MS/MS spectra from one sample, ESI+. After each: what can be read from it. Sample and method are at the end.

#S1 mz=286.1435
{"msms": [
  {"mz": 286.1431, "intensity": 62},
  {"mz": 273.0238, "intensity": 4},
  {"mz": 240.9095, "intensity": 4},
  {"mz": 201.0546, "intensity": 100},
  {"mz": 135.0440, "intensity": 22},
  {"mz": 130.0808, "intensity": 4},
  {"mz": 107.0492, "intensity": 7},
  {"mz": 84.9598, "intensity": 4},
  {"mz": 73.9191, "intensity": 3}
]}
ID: The ion is C17H20NO3+. Observed at 5.3 min.
Assigned peaks: 286.1431 = precursor; 201.0546 = C12H9O3+; 135.0440 = C8H7O2+; 107.0492 = C7H7O+

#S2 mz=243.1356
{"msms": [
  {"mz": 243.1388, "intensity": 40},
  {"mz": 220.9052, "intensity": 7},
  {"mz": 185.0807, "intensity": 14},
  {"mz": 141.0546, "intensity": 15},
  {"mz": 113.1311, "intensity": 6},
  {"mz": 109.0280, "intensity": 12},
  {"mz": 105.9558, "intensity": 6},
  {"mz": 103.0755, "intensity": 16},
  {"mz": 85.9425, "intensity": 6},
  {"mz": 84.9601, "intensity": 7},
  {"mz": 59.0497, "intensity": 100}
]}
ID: The ion is C14H20NaO2+. This ion alone may not settle the call. Observed at 6.1 min.
Assigned peaks: 109.0280 = C6H5O2+; 103.0755 = C5H11O2+; 59.0497 = C3H7O+

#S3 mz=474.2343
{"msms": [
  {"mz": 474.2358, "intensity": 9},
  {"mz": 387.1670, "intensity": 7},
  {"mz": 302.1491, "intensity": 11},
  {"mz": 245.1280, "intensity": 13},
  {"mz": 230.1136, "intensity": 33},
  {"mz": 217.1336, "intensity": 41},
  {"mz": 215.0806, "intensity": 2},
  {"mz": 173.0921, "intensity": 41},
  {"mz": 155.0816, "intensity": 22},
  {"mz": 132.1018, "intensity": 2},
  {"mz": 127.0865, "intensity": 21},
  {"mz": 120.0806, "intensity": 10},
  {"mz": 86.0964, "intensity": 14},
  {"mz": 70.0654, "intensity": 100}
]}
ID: Ion C23H32N5O6+, likely [M+H]+ of C23H31N5O6; structure open. Class: Polypeptides. Observed at 2.8 min.
Assigned peaks: 474.2358 = precursor; 387.1670 = C19H23N4O5+; 302.1491 = C16H20N3O3+; 245.1280 = C14H17N2O2+; 230.1136 = C9H16N3O4+; 217.1336 = C13H17N2O+; 173.0921 = C7H13N2O3+; 155.0816 = C7H11N2O2+; 127.0865 = C6H11N2O+; 120.0806 = C8H10N+; 86.0964 = C5H12N+; 70.0654 = C4H8N+
Ranked candidates for C23H31N5O6 [M+H]+: O=C(O)CNC(=O)C1CCCN1C(=O)CNC(=O)C(Cc1ccccc1)NC(=O)C1CCCN1 (in silico): 0.15; not listed: 0.85

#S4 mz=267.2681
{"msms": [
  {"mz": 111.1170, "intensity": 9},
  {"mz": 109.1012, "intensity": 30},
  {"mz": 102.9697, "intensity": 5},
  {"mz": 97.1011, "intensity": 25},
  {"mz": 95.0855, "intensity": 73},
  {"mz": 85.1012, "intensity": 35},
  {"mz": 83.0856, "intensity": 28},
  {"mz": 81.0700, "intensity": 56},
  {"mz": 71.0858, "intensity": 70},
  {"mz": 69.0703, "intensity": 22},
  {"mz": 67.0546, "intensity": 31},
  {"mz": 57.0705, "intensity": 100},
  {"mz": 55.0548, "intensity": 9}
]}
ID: The ion is C18H35O+. Observed at 8.5 min.
Assigned peaks: 111.1170 = C8H15+; 109.1012 = C8H13+; 97.1011 = C7H13+; 95.0855 = C7H11+; 85.1012 = C6H13+; 83.0856 = C6H11+; 81.0700 = C6H9+; 71.0858 = C5H11+; 69.0703 = C5H9+; 67.0546 = C5H7+; 57.0705 = C4H9+; 55.0548 = C4H7+

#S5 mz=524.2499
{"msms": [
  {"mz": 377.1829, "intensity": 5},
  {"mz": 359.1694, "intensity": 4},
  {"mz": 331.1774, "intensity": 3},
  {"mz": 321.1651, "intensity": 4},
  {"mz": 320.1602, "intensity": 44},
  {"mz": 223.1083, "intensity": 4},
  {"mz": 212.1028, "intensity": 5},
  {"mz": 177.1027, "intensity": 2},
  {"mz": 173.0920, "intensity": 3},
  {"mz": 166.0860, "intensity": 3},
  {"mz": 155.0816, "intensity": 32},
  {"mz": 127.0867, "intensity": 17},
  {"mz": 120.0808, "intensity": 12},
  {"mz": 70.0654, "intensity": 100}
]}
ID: Ion C27H34N5O6+, likely [M+H]+ of C27H33N5O6; structure open. Class: Polypeptides. Observed at 3.1 min.
Assigned peaks: 377.1829 = C18H25N4O5+; 320.1602 = C16H22N3O4+; 223.1083 = C11H15N2O3+; 212.1028 = C9H14N3O3+; 155.0816 = C7H11N2O2+; 127.0867 = C6H11N2O+; 120.0808 = C8H10N+; 70.0654 = C4H8N+
Ranked candidates for C27H33N5O6 [M+H]+: NCC(=O)NC(Cc1ccccc1)C(=O)N1CCCC1C(=O)NCC(=O)NC(Cc1ccccc1)C(=O)O (in silico): 0.21; not listed: 0.79

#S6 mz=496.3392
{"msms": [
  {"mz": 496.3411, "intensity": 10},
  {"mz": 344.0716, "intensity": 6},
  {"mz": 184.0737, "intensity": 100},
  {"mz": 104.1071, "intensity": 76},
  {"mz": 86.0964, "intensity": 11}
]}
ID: The ion is C24H51NO7P+. Observed at 6.3 min.
Assigned peaks: 496.3411 = precursor; 184.0737 = C5H15NO4P+; 104.1071 = C5H14NO+; 86.0964 = C5H12N+

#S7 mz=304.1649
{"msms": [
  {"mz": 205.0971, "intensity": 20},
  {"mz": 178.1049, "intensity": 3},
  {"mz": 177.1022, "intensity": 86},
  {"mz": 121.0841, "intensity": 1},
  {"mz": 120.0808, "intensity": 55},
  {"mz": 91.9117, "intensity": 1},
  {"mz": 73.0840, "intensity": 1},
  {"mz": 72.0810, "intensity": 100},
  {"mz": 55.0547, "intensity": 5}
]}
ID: C16H22N3O3+ fits the precursor and fragments; [M+H]+ of C16H21N3O3. Structure not assigned. Observed at 3.3 min.
Assigned peaks: 205.0971 = C11H13N2O2+; 177.1022 = C10H13N2O+; 120.0808 = C8H10N+; 72.0810 = C4H10N+; 55.0547 = C4H7+

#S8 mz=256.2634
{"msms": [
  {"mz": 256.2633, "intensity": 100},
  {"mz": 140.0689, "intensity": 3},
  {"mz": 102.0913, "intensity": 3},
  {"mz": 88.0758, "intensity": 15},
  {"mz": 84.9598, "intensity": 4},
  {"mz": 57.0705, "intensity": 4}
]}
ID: Ion C16H34NO+, likely [M+H]+ of C16H33NO; structure open. Observed at 7.6 min.
Assigned peaks: 256.2633 = precursor; 102.0913 = C5H12NO+; 88.0758 = C4H10NO+; 57.0705 = C4H9+
Ranked candidates for C16H33NO [M+H]+: 4-Dodecylmorpholine, CCCCCCCCCCCCN1CCOCC1: 0.47; Palmitamide, CCCCCCCCCCCCCCCC(N)=O: 0.11; not listed: 0.42

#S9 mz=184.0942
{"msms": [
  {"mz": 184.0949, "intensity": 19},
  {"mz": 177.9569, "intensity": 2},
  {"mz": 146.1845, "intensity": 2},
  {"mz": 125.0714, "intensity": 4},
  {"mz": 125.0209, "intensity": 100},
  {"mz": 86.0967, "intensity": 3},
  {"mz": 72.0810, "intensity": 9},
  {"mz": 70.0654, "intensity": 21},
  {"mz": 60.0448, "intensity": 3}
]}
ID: The ion is C7H15NNaO3+. Observed at 0.2 min.
Assigned peaks: 184.0949 = precursor; 125.0209 = C4H6NaO3+; 72.0810 = C4H10N+; 70.0654 = C4H8N+
Ranked candidates: Carnitine, C[N+](C)(C)CC(O)CC(=O)O as [M+Na]+: 0.27; C[N+](C)(C)C(CO)CC(=O)[O-] as [M+Na]+ (in silico): 0.03; not listed: 0.70

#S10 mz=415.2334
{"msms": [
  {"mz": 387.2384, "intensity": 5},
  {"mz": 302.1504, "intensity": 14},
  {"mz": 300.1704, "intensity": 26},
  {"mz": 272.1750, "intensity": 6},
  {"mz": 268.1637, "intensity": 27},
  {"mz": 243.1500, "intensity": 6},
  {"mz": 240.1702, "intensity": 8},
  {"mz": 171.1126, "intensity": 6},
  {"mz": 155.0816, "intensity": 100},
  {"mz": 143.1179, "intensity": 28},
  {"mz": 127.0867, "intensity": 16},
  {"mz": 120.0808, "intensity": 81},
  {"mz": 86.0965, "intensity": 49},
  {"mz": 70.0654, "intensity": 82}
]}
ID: Ion C22H31N4O4+, likely [M+H]+ of C22H30N4O4; structure open. Observed at 3.3 min.
Assigned peaks: 387.2384 = C21H31N4O3+; 302.1504 = C16H20N3O3+; 300.1704 = C17H22N3O2+; 272.1750 = C16H22N3O+; 243.1500 = C15H19N2O+; 240.1702 = C12H22N3O2+; 171.1126 = C8H15N2O2+; 155.0816 = C7H11N2O2+; 143.1179 = C7H15N2O+; 127.0867 = C6H11N2O+; 120.0808 = C8H10N+; 86.0965 = C5H12N+; 70.0654 = C4H8N+

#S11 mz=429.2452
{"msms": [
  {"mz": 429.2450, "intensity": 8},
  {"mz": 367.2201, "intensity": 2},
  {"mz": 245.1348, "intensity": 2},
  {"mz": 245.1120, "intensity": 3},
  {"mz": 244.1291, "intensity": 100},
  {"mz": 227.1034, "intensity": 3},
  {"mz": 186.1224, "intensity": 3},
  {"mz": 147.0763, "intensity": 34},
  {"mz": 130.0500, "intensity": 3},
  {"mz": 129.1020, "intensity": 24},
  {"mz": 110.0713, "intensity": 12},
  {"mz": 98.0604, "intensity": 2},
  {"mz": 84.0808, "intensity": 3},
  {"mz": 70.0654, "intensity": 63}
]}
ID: Ion C18H33N6O6+, likely [M+H]+ of C18H32N6O6; structure open. Class: Polypeptides. Observed at 0.9 min.
Assigned peaks: 429.2450 = precursor; 244.1291 = C10H18N3O4+; 147.0763 = C5H11N2O3+; 129.1020 = C6H13N2O+; 110.0713 = C5H8N3+; 70.0654 = C4H8N+
Ranked candidates for C18H32N6O6 [M+H]+: NCCCCC(NC(=O)CN)C(=O)N1CCCC1C(=O)NC(CCC(N)=O)C(=O)O (in silico): 0.20; not listed: 0.80

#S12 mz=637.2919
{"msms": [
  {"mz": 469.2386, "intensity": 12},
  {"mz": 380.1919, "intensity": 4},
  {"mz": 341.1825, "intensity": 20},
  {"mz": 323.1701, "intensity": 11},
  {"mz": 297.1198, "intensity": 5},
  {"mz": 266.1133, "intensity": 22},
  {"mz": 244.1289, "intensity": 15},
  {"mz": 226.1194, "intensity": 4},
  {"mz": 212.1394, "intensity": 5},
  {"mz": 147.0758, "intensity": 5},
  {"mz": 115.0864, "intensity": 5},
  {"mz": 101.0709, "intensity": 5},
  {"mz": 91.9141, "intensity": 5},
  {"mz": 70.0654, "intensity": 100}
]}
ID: Ion C27H41N8O10+, likely [M+H]+ of C27H40N8O10; structure open. Observed at 0.6 min.
Assigned peaks: 266.1133 = C12H16N3O4+; 244.1289 = C10H18N3O4+; 226.1194 = C10H16N3O3+; 212.1394 = C10H18N3O2+; 147.0758 = C5H11N2O3+; 115.0864 = C5H11N2O+; 101.0709 = C4H9N2O+; 70.0654 = C4H8N+
Ranked candidates for C27H40N8O10 [M+H]+: NC(=O)CCC(NC(=O)C(CCC(N)=O)NC(=O)C1CCCN1C(=O)C1CCCN1C(=O)CNC(=O)C1CCC(=O)N1)C(=O)O (in silico): 0.16; not listed: 0.84

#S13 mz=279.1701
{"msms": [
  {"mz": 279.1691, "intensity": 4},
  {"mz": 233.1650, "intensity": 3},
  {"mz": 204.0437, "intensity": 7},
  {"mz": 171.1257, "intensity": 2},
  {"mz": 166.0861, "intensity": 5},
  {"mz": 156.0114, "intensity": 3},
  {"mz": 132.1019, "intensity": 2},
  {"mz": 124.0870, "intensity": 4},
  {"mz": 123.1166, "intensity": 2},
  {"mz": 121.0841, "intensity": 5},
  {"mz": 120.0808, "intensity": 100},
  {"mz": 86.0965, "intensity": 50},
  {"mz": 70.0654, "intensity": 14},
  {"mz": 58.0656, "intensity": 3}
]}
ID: Putatively H-Phe-Leu-OH (C15H22N2O3, [M+H]+): CC(C)CC(NC(=O)C(N)Cc1ccccc1)C(=O)O Could also be Phenylalanylisoleucine (CCC(C)C(NC(=O)C(N)Cc1ccccc1)C(=O)O). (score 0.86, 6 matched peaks). Observed at 2.7 min.
Assigned peaks: 279.1691 = precursor; 233.1650 = C14H21N2O+; 132.1019 = C6H14NO2+; 120.0808 = C8H10N+; 86.0965 = C5H12N+; 70.0654 = C4H8N+

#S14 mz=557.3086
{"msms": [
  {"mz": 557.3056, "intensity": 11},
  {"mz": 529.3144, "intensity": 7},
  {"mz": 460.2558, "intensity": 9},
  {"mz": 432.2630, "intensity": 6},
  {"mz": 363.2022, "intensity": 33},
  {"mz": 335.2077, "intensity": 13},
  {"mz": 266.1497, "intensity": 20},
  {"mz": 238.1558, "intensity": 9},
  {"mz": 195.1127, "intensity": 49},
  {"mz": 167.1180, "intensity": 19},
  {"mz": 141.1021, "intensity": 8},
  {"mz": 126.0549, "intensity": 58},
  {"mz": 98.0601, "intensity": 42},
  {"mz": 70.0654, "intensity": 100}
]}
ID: Ion C28H41N6O6+, likely [M+H]+ of C28H40N6O6; structure open. Observed at 2.6 min.
Assigned peaks: 557.3056 = precursor; 529.3144 = C27H41N6O5+; 460.2558 = C23H34N5O5+; 363.2022 = C18H27N4O4+; 335.2077 = C17H27N4O3+; 266.1497 = C13H20N3O3+; 238.1558 = C12H20N3O2+; 195.1127 = C10H15N2O2+; 167.1180 = C9H15N2O+; 141.1021 = C7H13N2O+; 126.0549 = C6H8NO2+; 98.0601 = C5H8NO+; 70.0654 = C4H8N+
Ranked candidates for C28H40N6O6 [M+H]+: CC1NC(=O)C2CCCN2C(=O)C2CCCN2C(=O)C2CCCN2C(=O)C2CCCN2C(=O)C2CCCN2C1=O (in silico): 0.22; not listed: 0.78

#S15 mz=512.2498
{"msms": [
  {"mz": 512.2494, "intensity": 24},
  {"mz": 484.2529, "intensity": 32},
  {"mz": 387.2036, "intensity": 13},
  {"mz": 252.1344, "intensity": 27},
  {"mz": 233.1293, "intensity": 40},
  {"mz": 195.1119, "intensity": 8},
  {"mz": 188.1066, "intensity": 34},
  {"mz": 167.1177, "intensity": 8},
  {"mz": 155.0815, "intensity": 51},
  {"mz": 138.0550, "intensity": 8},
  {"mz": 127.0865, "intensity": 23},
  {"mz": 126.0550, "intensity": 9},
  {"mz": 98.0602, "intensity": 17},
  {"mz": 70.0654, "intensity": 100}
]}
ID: Ion C26H34N5O6+, likely [M+H]+ of C26H33N5O6; structure open. Observed at 2.9 min.
Assigned peaks: 512.2494 = precursor; 387.2036 = C20H27N4O4+; 252.1344 = C12H18N3O3+; 233.1293 = C13H17N2O2+; 188.1066 = C12H14NO+; 167.1177 = C9H15N2O+; 155.0815 = C7H11N2O2+; 138.0550 = C7H8NO2+; 127.0865 = C6H11N2O+; 126.0550 = C6H8NO2+; 98.0602 = C5H8NO+; 70.0654 = C4H8N+
Ranked candidates for C26H33N5O6 [M+H]+: O=C1NC(Cc2ccc(O)cc2)C(=O)N2CCCC2C(=O)N2CCCC2C(=O)NCC(=O)N2CCCC12 (in silico): 0.09; O=C1NCC(=O)N2CCCC2C(=O)N2CCCC2C(=O)NC(Cc2ccc(O)cc2)C(=O)N2CCCC12 (in silico): 0.05; O=C1CNC(=O)C2CCCN2C(=O)C2CCCN2C(=O)C2CCCN2C(=O)C(Cc2ccc(O)cc2)N1 (in silico): 0.03; not listed: 0.83

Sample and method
Species: Homo sapiens
Instrument: Q Exactive
Extract: 80% methanol
Material: saliva
Time: 12:00 h
Study: SEED - Saliva Dataset
